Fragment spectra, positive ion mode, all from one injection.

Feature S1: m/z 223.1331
223.1333/562 [precursor]
205.1221/90 [C13H17O2+ loss of H2O]
191.1068/109 [C12H15O2+ loss of CH4O]
181.1225/584 [C11H17O2+ loss of C2H2O]
165.0914/113 [C10H13O2+ loss of C3H6O]
163.1120/161 [C11H15O+ loss of C2H4O2]
145.1012/87 [C11H13+ loss of C2H6O3]
139.0755/102 [C8H11O2+ loss of C5H8O]
125.0962/1000 [C8H13O+ loss of C5H6O2]
121.1013/94 [C9H13+]
109.1013/189 [C8H13+]
107.0857/782 [C8H11+]
97.0287/88 [C5H5O2+]
83.0858/302 [C6H11+]
ID: The ion is C13H19O3+. Confidence 1.00. Observed at 470 s.

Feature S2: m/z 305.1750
305.1750/1000 [precursor]
287.1644/180 [C18H23O3+ loss of H2O]
249.1122/83 [C14H17O4+ loss of C4H8]
247.1328/152 [C15H19O3+ loss of C3H6O]
245.1537/85 [C16H21O2+ loss of C2H4O2]
231.1020/124 [C14H15O3+ loss of C4H10O]
213.0909/88
207.1383/104 [C13H19O2+ loss of C5H6O2]
205.1227/162 [C13H17O2+]
189.1275/125 [C13H17O+]
163.0756/140 [C10H11O2+]
161.0963/103 [C11H13O+]
151.0756/350 [C9H11O2+]
149.0601/117 [C9H9O2+]
ID: The ion is C18H25O4+. Confidence 0.98. Observed at 474 s.

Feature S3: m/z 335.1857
335.1849/1000 [precursor]
317.1750/137 [C19H25O4+ loss of H2O]
303.1591/404 [C18H23O4+ loss of CH4O]
257.1542/93 [C17H21O2+ loss of C2H6O3]
233.1176/460 [C14H17O3+]
219.1020/109 [C13H15O3+]
215.1068/95 [C14H15O2+]
205.1225/95 [C13H17O2+]
155.0703/99 [C8H11O3+]
145.1010/92 [C11H13+]
109.0648/93 [C7H9O+]
107.0854/108 [C8H11+]
97.0286/349 [C5H5O2+]
93.0700/100 [C7H9+]
ID: The ion is C19H27O5+. Confidence 0.99. Observed at 474 s.

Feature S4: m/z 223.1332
223.1319/754 [precursor]
205.1225/380 [C13H17O2+ loss of H2O]
191.1067/658 [C12H15O2+ loss of CH4O]
181.1226/289 [C11H17O2+ loss of C2H2O]
167.0702/300 [C9H11O3+ loss of C4H8]
163.1121/1000 [C11H15O+ loss of C2H4O2]
163.0761/357 [C10H11O2+ loss of C3H8O]
149.0966/341 [C10H13O+ loss of C3H6O2]
149.0238/595
145.1014/417 [C11H13+ loss of C2H6O3]
131.0857/236 [C10H11+ loss of C3H8O3]
125.0964/601 [C8H13O+ loss of C5H6O2]
121.1013/401 [C9H13+]
107.0856/673 [C8H11+]
ID: The ion is C13H19O3+. Confidence 1.00. Observed at 475 s.

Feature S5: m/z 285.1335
253.1073/869 [C13H17O5+ loss of CH4O]
239.0916/193 [C12H15O5+ loss of C2H6O]
225.1123/1000 [C12H17O4+ loss of C2H4O2]
221.0811/346 [C12H13O4+ loss of C2H8O2]
207.1017/98 [C12H15O3+ loss of C2H6O3]
193.0860/354 [C11H13O3+ loss of C3H8O3]
179.0704/957 [C10H11O3+]
175.0757/88 [C11H11O2+]
165.0912/130 [C10H13O2+]
151.0756/230 [C9H11O2+]
149.0963/111 [C10H13O+]
147.0806/126 [C10H11O+]
135.0805/91 [C9H11O+]
105.0699/105 [C8H9+]
ID: C14H21O6+; most likely C14H20O6 as [M+H]+. No structure assigned. Confidence 0.99. Observed at 480 s.

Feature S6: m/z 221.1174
221.1175/957 [precursor]
203.1434/362
189.0908/407 [C12H13O2+ loss of CH4O]
179.1071/1000 [C11H15O2+ loss of C2H2O]
163.0759/202 [C10H11O2+ loss of C3H6O]
161.1333/238
161.0961/638 [C11H13O+ loss of C2H4O2]
161.0603/279 [C10H9O2+ loss of C3H8O]
147.0805/338 [C10H11O+ loss of C3H6O2]
143.0858/186 [C11H11+ loss of C2H6O3]
133.1014/291 [C10H13+ loss of C3H4O3]
119.0859/216 [C9H11+]
105.0702/316 [C8H9+]
90.9767/202
ID: The ion is C13H17O3+. Confidence 1.00. Observed at 485 s.

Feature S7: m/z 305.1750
305.1748/1000 [precursor]
287.1639/143 [C18H23O3+ loss of H2O]
269.1542/83 [C18H21O2+ loss of 2 H2O]
245.1542/130 [C16H21O2+ loss of C2H4O2]
231.1014/123 [C14H15O3+ loss of C4H10O]
227.1433/80 [C16H19O+ loss of C2H6O3]
221.1173/73 [C13H17O3+ loss of C5H8O]
203.1070/163 [C13H15O2+]
189.0912/104 [C12H13O2+]
179.1062/66 [C11H15O2+]
161.0961/87 [C11H13O+]
125.0599/97 [C7H9O2+]
119.0856/72 [C9H11+]
109.0650/65 [C7H9O+]
ID: The ion is C18H25O4+. Confidence 1.00. Observed at 486 s.

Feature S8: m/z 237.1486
237.1487/1000 [precursor]
195.1382/670 [C12H19O2+ loss of C2H2O]
179.1069/715 [C11H15O2+ loss of C3H6O]
177.1276/337 [C12H17O+ loss of C2H4O2]
161.0963/249 [C11H13O+ loss of C3H8O2]
159.1170/234 [C12H15+ loss of C2H6O3]
149.1327/347 [C11H17+ loss of C3H4O3]
137.0962/187 [C9H13O+]
121.1013/188 [C9H13+]
111.0442/236 [C6H7O2+]
109.1013/212 [C8H13+]
107.0857/258 [C8H11+]
83.0858/246 [C6H11+]
83.0494/275 [C5H7O+]
ID: C14H21O3+; most likely C14H20O3 as [M+H]+. No structure assigned. Confidence 0.78. Observed at 491 s.

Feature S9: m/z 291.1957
291.1957/509 [precursor]
273.1848/85 [C18H25O2+ loss of H2O]
243.2514/245
231.1389/85 [C15H19O2+ loss of C3H8O]
217.1217/97 [C14H17O2+ loss of C4H10O]
207.1382/750 [C13H19O2+ loss of C5H8O]
197.1173/145 [C11H17O3+ loss of C7H10]
189.1275/296 [C13H17O+]
151.0756/1000 [C9H11O2+]
123.0803/150 [C8H11O+]
111.0806/430 [C7H11O+]
107.0856/94 [C8H11+]
95.0857/110 [C7H11+]
93.0701/102 [C7H9+]
ID: The ion is C18H27O3+. Confidence 0.99. Observed at 498 s.

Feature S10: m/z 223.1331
223.1350/212 [precursor]
191.1069/864 [C12H15O2+ loss of CH4O]
167.0706/90 [C9H11O3+ loss of C4H8]
163.1120/1000 [C11H15O+ loss of C2H4O2]
149.0964/114 [C10H13O+ loss of C3H6O2]
149.0236/169
145.1013/197 [C11H13+ loss of C2H6O3]
135.1171/323 [C10H15+ loss of C3H4O3]
131.0856/93 [C10H11+ loss of C3H8O3]
121.1013/206 [C9H13+]
121.0649/85 [C8H9O+]
119.0859/95 [C9H11+]
107.0857/140 [C8H11+]
93.0700/114 [C7H9+]
ID: The ion is C13H19O3+. Confidence 1.00. Observed at 504 s.

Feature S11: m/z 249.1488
249.1484/1000 [precursor]
231.1384/343 [C15H19O2+ loss of H2O]
217.1220/407 [C14H17O2+ loss of CH4O]
217.0861/367
189.1277/485 [C13H17O+ loss of C2H4O2]
189.0913/439 [C12H13O2+ loss of C3H8O]
175.1120/301 [C12H15O+ loss of C3H6O2]
175.0757/459 [C11H11O2+ loss of C4H10O]
171.1170/290 [C13H15+ loss of C2H6O3]
161.0972/265 [C11H13O+ loss of C4H8O2]
147.0809/257 [C10H11O+]
145.1014/258 [C11H13+]
143.0854/269 [C11H11+]
105.0700/266 [C8H9+]
ID: The ion is C15H21O3+. Confidence 1.00. Observed at 507 s.

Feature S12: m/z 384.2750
299.2007/469 [C20H27O2+ loss of CH11NO3]
205.1227/807 [C13H17O2+]
187.1120/564 [C13H15O+]
169.1013/481 [C13H13+]
159.1172/493 [C12H15+]
147.1170/1000 [C11H15+]
145.1012/673 [C11H13+]
143.0855/445 [C11H11+]
131.0857/590 [C10H11+]
119.0858/771 [C9H11+]
105.0701/750 [C8H9+]
93.0700/571 [C7H9+]
91.0543/763 [C7H7+]
81.0701/548 [C6H9+]
ID: C21H38NO5+; most likely C21H34O5 as [M+NH4]+. No structure assigned. Confidence 0.99. Observed at 508 s.

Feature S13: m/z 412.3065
363.1807/167
363.1414/197
349.2017/136
324.3266/200 [C21H42NO+ loss of C2O4]
313.1443/154
311.2952/1000 [C20H39O2+]
303.1222/151
133.1015/187 [C10H13+]
121.1016/133 [C9H13+]
109.1014/156 [C8H13+]
109.0650/148 [C7H9O+]
107.0856/152 [C8H11+]
87.0807/310 [C5H11O+]
81.0700/137 [C6H9+]
ID: The ion is C23H42NO5+. Confidence 0.97. Observed at 510 s.

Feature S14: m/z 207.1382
207.1382/108 [precursor]
151.0756/51 [C9H11O2+ loss of C4H8]
147.1171/21
123.1170/634 [C9H15+ loss of C4H4O2]
85.0286/1000 [C4H5O2+]
81.0702/36
ID: The ion is C13H19O2+. Confidence 1.00. Observed at 513 s.

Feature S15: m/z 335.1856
335.1851/1000 [precursor]
317.1735/84
303.1594/369 [C18H23O4+ loss of CH4O]
275.1643/106 [C17H23O3+ loss of C2H4O2]
257.1536/138 [C17H21O2+ loss of C2H6O3]
233.1175/852 [C14H17O3+]
219.1018/185 [C13H15O3+]
215.1429/91 [C15H19O+]
205.1224/198 [C13H17O2+]
201.0909/183 [C13H13O2+]
149.0596/126 [C9H9O2+]
129.0548/124 [C6H9O3+]
119.0856/98 [C9H11+]
97.0286/580 [C5H5O2+]
ID: The ion is C19H27O5+. Confidence 1.00. Observed at 516 s.

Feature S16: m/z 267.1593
249.1486/128 [C15H21O3+ loss of H2O]
221.1541/262 [C14H21O2+ loss of CH2O2]
171.1171/70 [C13H15+ loss of C2H8O4]
167.0708/59 [C9H11O3+]
155.0707/62 [C8H11O3+]
151.1120/67 [C10H15O+]
139.0755/167 [C8H11O2+]
133.1014/234 [C10H13+]
111.0442/1000 [C6H7O2+]
105.0701/103 [C8H9+]
95.0857/448 [C7H11+]
93.0700/71 [C7H9+]
91.0544/64 [C7H7+]
83.0494/138 [C5H7O+]
ID: The ion is C15H23O4+. Confidence 1.00. Observed at 517 s.

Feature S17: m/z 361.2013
361.2014/740 [precursor]
343.1908/31
329.1751/218 [C20H25O4+ loss of CH4O]
311.1644/66 [C20H23O3+ loss of CH6O2]
287.1284/29
273.1124/119 [C16H17O4+ loss of C5H12O]
269.1540/149 [C18H21O2+ loss of C3H8O3]
255.1021/52
227.1068/30
203.1070/35
159.1171/67 [C12H15+]
149.0599/46 [C9H9O2+]
127.0392/1000 [C6H7O3+]
99.0443/62 [C5H7O2+]
ID: The ion is C21H29O5+. Confidence 0.98. Observed at 517 s.

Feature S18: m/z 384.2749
201.1275/570 [C14H17O+]
189.1275/663 [C13H17O+]
173.1329/595 [C13H17+]
133.1013/587 [C10H13+]
131.0858/789 [C10H11+]
129.0700/648 [C10H9+]
119.0857/827 [C9H11+]
117.0700/967 [C9H9+]
113.0599/759 [C6H9O2+]
105.0700/646 [C8H9+]
93.0700/904 [C7H9+]
91.0544/1000 [C7H7+]
81.0701/626 [C6H9+]
79.0545/729 [C6H7+]
ID: The ion is C21H38NO5+. Confidence 0.99. Observed at 520 s.

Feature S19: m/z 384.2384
189.1275/996 [C13H17O+]
173.1327/657 [C13H17+]
171.0654/646 [C8H11O4+]
131.0856/780 [C10H11+]
129.0699/624 [C10H9+]
129.0546/619 [C6H9O3+]
119.0857/710 [C9H11+]
117.0700/960 [C9H9+]
113.0598/975 [C6H9O2+]
111.0442/650 [C6H7O2+]
93.0700/953 [C7H9+]
91.0543/1000 [C7H7+]
81.0701/632 [C6H9+]
79.0545/793 [C6H7+]
ID: C20H34NO6+; most likely C20H30O6 as [M+NH4]+. No structure assigned. Confidence 0.99. Observed at 522 s.

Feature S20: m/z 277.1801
277.1801/299 [precursor]
231.1751/95 [C16H23O+ loss of CH2O2]
217.1226/66 [C14H17O2+ loss of C3H8O]
203.1794/62 [C15H23+ loss of C2H2O3]
203.1069/64 [C13H15O2+ loss of C4H10O]
175.1125/66 [C12H15O+]
171.1382/314 [C10H19O2+]
161.0963/94 [C11H13O+]
157.1015/61 [C12H13+]
137.0599/1000 [C8H9O2+]
119.0857/67 [C9H11+]
111.0442/133 [C6H7O2+]
109.0648/73 [C7H9O+]
81.0701/136 [C6H9+]
ID: The ion is C17H25O3+. Confidence 1.00. Observed at 524 s.

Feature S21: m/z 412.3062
324.3254/206
317.1743/110
311.2948/1000 [C20H39O2+]
303.1600/92
271.2272/761 [C16H31O3+]
187.1119/116 [C13H15O+]
133.1012/109 [C10H13+]
119.0855/98 [C9H11+]
107.0855/102 [C8H11+]
97.1013/94 [C7H13+]
97.0649/100 [C6H9O+]
95.0858/107 [C7H11+]
93.0701/122 [C7H9+]
81.0702/149 [C6H9+]
ID: C23H42NO5+; most likely C23H38O5 as [M+NH4]+. No structure assigned. Confidence 0.92. Observed at 525 s.

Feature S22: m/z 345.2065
345.2065/915 [precursor]
327.1956/68 [C21H27O3+ loss of H2O]
313.1801/64 [C20H25O3+ loss of CH4O]
309.1851/49 [C21H25O2+ loss of 2 H2O]
295.1698/59 [C20H23O2+ loss of CH6O2]
257.1176/69 [C16H17O3+ loss of C5H12O]
253.1588/52 [C18H21O+ loss of C3H8O3]
211.1123/53 [C15H15O+]
165.0912/1000 [C10H13O2+]
137.0963/78 [C9H13O+]
133.0649/71 [C9H9O+]
123.0805/50 [C8H11O+]
121.1013/57 [C9H13+]
105.0700/106 [C8H9+]
ID: The ion is C21H29O4+. Confidence 1.00. Observed at 526 s.

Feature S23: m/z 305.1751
305.1749/1000 [precursor]
287.1644/128 [C18H23O3+ loss of H2O]
249.1122/103 [C14H17O4+ loss of C4H8]
245.1538/149 [C16H21O2+ loss of C2H4O2]
231.1019/122 [C14H15O3+ loss of C4H10O]
227.1432/127 [C16H19O+ loss of C2H6O3]
203.1068/75 [C13H15O2+]
199.1481/72 [C15H19+]
189.0912/115 [C12H13O2+]
171.1171/53 [C13H15+]
161.0964/94 [C11H13O+]
159.1172/107 [C12H15+]
151.0757/164 [C9H11O2+]
109.0648/51 [C7H9O+]
ID: The ion is C18H25O4+. Confidence 1.00. Observed at 526 s.

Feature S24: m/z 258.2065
258.2061/162 [precursor]
216.1964/128 [C12H26NO2+ loss of C2H2O]
199.1695/1000 [C12H23O2+ loss of C2H5NO]
198.1854/211 [C12H24NO+ loss of C2H4O2]
181.1589/770 [C12H21O+ loss of C2H7NO2]
163.1484/757 [C12H19+ loss of C2H9NO3]
121.1015/173 [C9H13+]
111.0807/82 [C7H11O+]
107.0858/141 [C8H11+]
97.1015/174 [C7H13+]
97.0651/80 [C6H9O+]
95.0857/113 [C7H11+]
83.0858/206 [C6H11+]
81.0701/177 [C6H9+]
ID: The ion is C14H28NO3+. Confidence 1.00. Observed at 530 s.

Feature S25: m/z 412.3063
363.1809/82
363.1442/80
324.3260/156 [C21H42NO+ loss of C2O4]
317.2116/136 [C20H29O3+ loss of C3H13NO2]
311.2953/1000 [C20H39O2+]
271.2269/87 [C16H31O3+]
187.1118/102 [C13H15O+]
133.1012/95 [C10H13+]
131.0857/94 [C10H11+]
107.0856/87 [C8H11+]
105.0699/93 [C8H9+]
97.0649/93 [C6H9O+]
95.0856/106 [C7H11+]
81.0702/98 [C6H9+]
ID: C23H42NO5+; most likely C23H38O5 as [M+NH4]+. No structure assigned. Confidence 0.93. Observed at 532 s.

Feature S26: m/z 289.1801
289.1801/1000 [precursor]
271.1696/573 [C18H23O2+ loss of H2O]
229.1593/77 [C16H21O+ loss of C2H4O2]
207.1381/134 [C13H19O2+ loss of C5H6O]
192.1145/75
191.1068/270 [C12H15O2+ loss of C6H10O]
189.1276/161 [C13H17O+]
177.0912/100 [C11H13O2+]
161.1326/64 [C12H17+]
151.0757/100 [C9H11O2+]
149.0963/122 [C10H13O+]
149.0600/795 [C9H9O2+]
121.1013/128 [C9H13+]
109.0650/79 [C7H9O+]
ID: The ion is C18H25O3+. Confidence 1.00. Observed at 533 s.

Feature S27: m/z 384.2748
201.1279/323 [C14H17O+]
183.1170/353 [C14H15+]
169.1014/319 [C13H13+]
161.0963/1000 [C11H13O+]
157.1013/319 [C12H13+]
133.1013/740 [C10H13+]
131.0857/470 [C10H11+]
129.0699/305 [C10H9+]
119.0857/438 [C9H11+]
117.0700/737 [C9H9+]
107.0857/316 [C8H11+]
105.0700/385 [C8H9+]
93.0700/390 [C7H9+]
91.0544/566 [C7H7+]
ID: The ion is C21H38NO5+. Confidence 0.99. Observed at 534 s.

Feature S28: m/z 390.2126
373.1862/1000 [C18H29O8+ loss of NH3]
245.1386/90 [C12H21O5+]
227.1280/123 [C12H19O4+]
187.0967/931 [C9H15O4+]
169.0862/172 [C9H13O3+]
147.0654/36
129.0547/170 [C6H9O3+]
111.0442/484 [C6H7O2+]
101.0599/137 [C5H9O2+]
95.0857/24
85.0286/22
83.0493/96 [C5H7O+]
ID: The ion is C18H32NO8+. Class: Carboxylic acids and derivatives. Confidence 1.00. Observed at 535 s.

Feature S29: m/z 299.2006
299.2005/1000 [precursor]
171.1170/317 [C13H15+]
169.1010/214 [C13H13+]
157.1013/300 [C12H13+]
143.0856/365 [C11H11+]
131.0857/247 [C10H11+]
129.0700/453 [C10H9+]
119.0856/202 [C9H11+]
117.0700/301 [C9H9+]
105.0700/233 [C8H9+]
95.0856/885 [C7H11+]
93.0700/239 [C7H9+]
91.0544/258 [C7H7+]
81.0701/219 [C6H9+]
ID: The ion is C20H27O2+. Confidence 1.00. Observed at 540 s.

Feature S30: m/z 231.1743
231.1745/829 [precursor]
213.1278/496
189.1274/780 [C13H17O+ loss of C3H6]
171.1169/495 [C13H15+ loss of C3H8O]
157.1016/861 [C12H13+ loss of C4H10O]
149.1332/574 [C11H17+ loss of C5H6O]
135.1171/768 [C10H15+ loss of C6H8O]
133.1014/575 [C10H13+ loss of C6H10O]
121.1013/706 [C9H13+]
119.0856/758 [C9H11+]
107.0858/1000 [C8H11+]
105.0703/637 [C8H9+]
95.0856/562 [C7H11+]
93.0701/924 [C7H9+]
ID: The ion is C16H23O+. Confidence 0.99. Observed at 541 s.

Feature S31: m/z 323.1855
323.1850/88 [precursor]
291.1595/1000 [C17H23O4+ loss of CH4O]
273.1493/116 [C17H21O3+ loss of CH6O2]
263.1644/312 [C16H23O3+ loss of C2H4O2]
259.1332/393 [C16H19O3+ loss of C2H8O2]
245.1542/88 [C16H21O2+ loss of C2H6O3]
241.1227/148 [C16H17O2+ loss of C2H10O3]
231.1385/185 [C15H19O2+ loss of C3H8O3]
213.1276/278 [C15H17O+]
195.1171/132 [C15H15+]
175.0756/167 [C11H11O2+]
171.1170/124 [C13H15+]
131.0857/125 [C10H11+]
129.0699/75 [C10H9+]
ID: C18H27O5+; most likely C18H26O5 as [M+H]+. No structure assigned. Confidence 0.93. Observed at 542 s.

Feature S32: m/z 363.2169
363.2169/1000 [precursor]
345.2065/68 [C21H29O4+ loss of H2O]
331.1907/185 [C20H27O4+ loss of CH4O]
313.1802/45 [C20H25O3+ loss of CH6O2]
289.1436/43 [C17H21O4+ loss of C4H10O]
275.1280/95 [C16H19O4+ loss of C5H12O]
271.1693/62 [C18H23O2+ loss of C3H8O3]
247.1330/35 [C15H19O3+]
215.1070/85 [C14H15O2+]
187.1118/43 [C13H15O+]
159.1170/84 [C12H15+]
133.1013/51 [C10H13+]
129.0547/530 [C6H9O3+]
101.0598/94 [C5H9O2+]
ID: The ion is C21H31O5+. Confidence 1.00. Observed at 542 s.

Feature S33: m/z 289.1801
289.1802/1000 [precursor]
271.1694/295 [C18H23O2+ loss of H2O]
229.1589/99 [C16H21O+ loss of C2H4O2]
187.1120/98 [C13H15O+]
159.0808/214 [C11H11O+]
151.0755/326 [C9H11O2+]
147.0804/103 [C10H11O+]
145.1013/98 [C11H13+]
119.0859/106 [C9H11+]
109.0650/144 [C7H9O+]
107.0855/183 [C8H11+]
105.0702/113 [C8H9+]
101.0598/110 [C5H9O2+]
81.0701/99 [C6H9+]
ID: The ion is C18H25O3+. Confidence 0.99. Observed at 543 s.

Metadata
Source given for the study: Ocean Environmental Samples
Mass spectrometer: Q Exactive
Method: Q Exactive
Data set: 220420 EcoHABMBARI0421 EnvMetabOrbi
Tags: Ocean
